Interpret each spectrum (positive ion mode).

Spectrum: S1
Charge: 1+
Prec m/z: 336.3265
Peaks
67.0547 43% [C5H7+]
69.0703 63% [C5H9+]
81.0702 97% [C6H9+]
83.0858 71% [C6H11+]
90.9768 59%
95.0856 100% [C7H11+]
97.1014 50% [C7H13+]
109.1013 68% [C8H13+]
121.1014 28% [C9H13+]
123.1169 34% [C9H15+]
158.9644 27%
301.2890 50% [C22H37+ (loss of H2O + NH3)]
319.3002 82% [C22H39O+ (loss of NH3)]
336.3271 47% [precursor]
Result: Ion formula C22H42NO+; adduct and structure open. Confidence 0.99. Retention 11.7 min.

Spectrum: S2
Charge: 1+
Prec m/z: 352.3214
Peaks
57.0705 12% [C4H9+]
67.0547 40% [C5H7+]
69.0703 20% [C5H9+]
81.0702 75% [C6H9+]
83.0858 22% [C6H11+]
95.0857 79% [C7H11+]
97.1014 15% [C7H13+]
109.1014 45% [C8H13+]
123.1170 28% [C9H15+]
135.1170 11% [C10H15+]
137.1327 12% [C10H17+]
317.2844 14% [C22H37O+ (loss of H2O + NH3)]
335.2951 100% [C22H39O2+ (loss of NH3)]
352.3217 30% [precursor]
Result: Ion formula C22H42NO2+; adduct and structure open. Confidence 1.00. Retention 11.8 min.

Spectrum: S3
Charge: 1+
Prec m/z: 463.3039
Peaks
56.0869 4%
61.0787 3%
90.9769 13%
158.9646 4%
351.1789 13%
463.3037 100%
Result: No confident match or formula. Retention 12.0 min.

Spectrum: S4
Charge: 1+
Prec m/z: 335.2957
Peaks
57.0704 12% [C4H9+]
67.0547 65% [C5H7+]
69.0703 16% [C5H9+]
71.0860 9% [C5H11+]
81.0702 100% [C6H9+]
83.0858 18% [C6H11+]
90.9768 17%
95.0857 93% [C7H11+]
97.1015 11% [C7H13+]
109.1013 48% [C8H13+]
123.1169 30% [C9H15+]
133.1011 9% [C10H13+]
137.1328 16% [C10H17+]
335.2956 75% [precursor]
Result: Ion formula C22H39O2+; adduct and structure open. Likely class: Fatty Acyls. Confidence 1.00. Possibly an in-source product of S2. Retention 11.7 min.

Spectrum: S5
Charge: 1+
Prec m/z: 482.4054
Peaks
64.9777 3%
74.0969 2%
89.0599 100%
90.9767 3%
133.0861 59%
177.1127 15%
195.1229 4% [C8H19O5+]
239.1498 3%
283.1756 49% [C12H27O7+]
294.3075 2%
444.1923 2%
Result: Ion C25H56NO7+, likely [M+NH4]+ of C25H52O7; structure open. Likely class: Organooxygen compounds. Confidence 0.93. Retention 11.7 min.
Possible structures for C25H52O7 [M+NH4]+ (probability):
- CCCCCCCCCCCCCOCCOCCOCCOCCOCCOCCO 0.28
- CCCCCCCCCCCC(C)OCCOCCOCCOCCOCCOCCO (in silico) 0.06
- none of these 0.66

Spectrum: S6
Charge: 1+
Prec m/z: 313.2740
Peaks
57.0341 11% [C3H5O+]
57.0705 34% [C4H9+]
67.0547 6% [C5H7+]
69.0703 8% [C5H9+]
71.0859 28% [C5H11+]
81.0702 12% [C6H9+]
83.0858 12% [C6H11+]
85.1014 18% [C6H13+]
95.0857 18% [C7H11+]
97.1013 6% [C7H13+]
109.1014 10% [C8H13+]
123.1168 5% [C9H15+]
257.2481 6% [C16H33O2+ (loss of C3H4O)]
313.2742 100% [precursor]
Result: Ion formula C19H37O3+; adduct and structure open. Confidence 1.00. Retention 11.8 min.

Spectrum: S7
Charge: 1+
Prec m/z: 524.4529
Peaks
57.0706 4% [C4H9+]
71.0860 7% [C5H11+]
89.0599 84%
93.8968 3%
95.0858 5% [C7H11+]
123.1169 4%
133.0861 56%
177.1122 18%
195.1237 5% [C8H19O5+]
239.1494 6% [C10H23O6+]
283.1757 100% [C12H27O7+]
368.0406 4%
443.4204 3%
524.4521 13% [precursor]
Result: Ion C28H62NO7+, likely [M+NH4]+ of C28H58O7; structure open. Confidence 0.93. Retention 11.9 min.
Possible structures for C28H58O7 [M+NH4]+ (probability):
- CCCCCCCCCCCCCCCCOCCOCCOCCOCCOCCOCCO 0.45
- CCCCCCCCCCCCCCC(C)OCCOCCOCCOCCOCCOCCO (in silico) 0.04
- none of these 0.51

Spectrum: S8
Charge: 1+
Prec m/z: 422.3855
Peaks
89.0599 40%
107.0705 4%
133.0862 22%
151.0970 3%
177.1123 5%
195.1230 100% [C8H19O5+]
377.3255 3%
422.3833 5% [precursor]
Result: Ion C23H52NO5+, likely [M+NH4]+ of C23H48O5; structure open. Confidence 0.93. Retention 11.7 min.
Possible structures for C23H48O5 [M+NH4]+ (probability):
- 2-[2-[2-(2-pentadecoxyethoxy)ethoxy]ethoxy]ethanol, CCCCCCCCCCCCCCCOCCOCCOCCOCCO 0.48
- none of these 0.52

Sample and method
Sample origin: Bifidobacterium kashiwanohense
MS platform: Q Exactive
Medium: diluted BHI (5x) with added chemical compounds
Setting: anaerobic culture
Extract: methanol-water (1:1)
Time: 120 h
Method: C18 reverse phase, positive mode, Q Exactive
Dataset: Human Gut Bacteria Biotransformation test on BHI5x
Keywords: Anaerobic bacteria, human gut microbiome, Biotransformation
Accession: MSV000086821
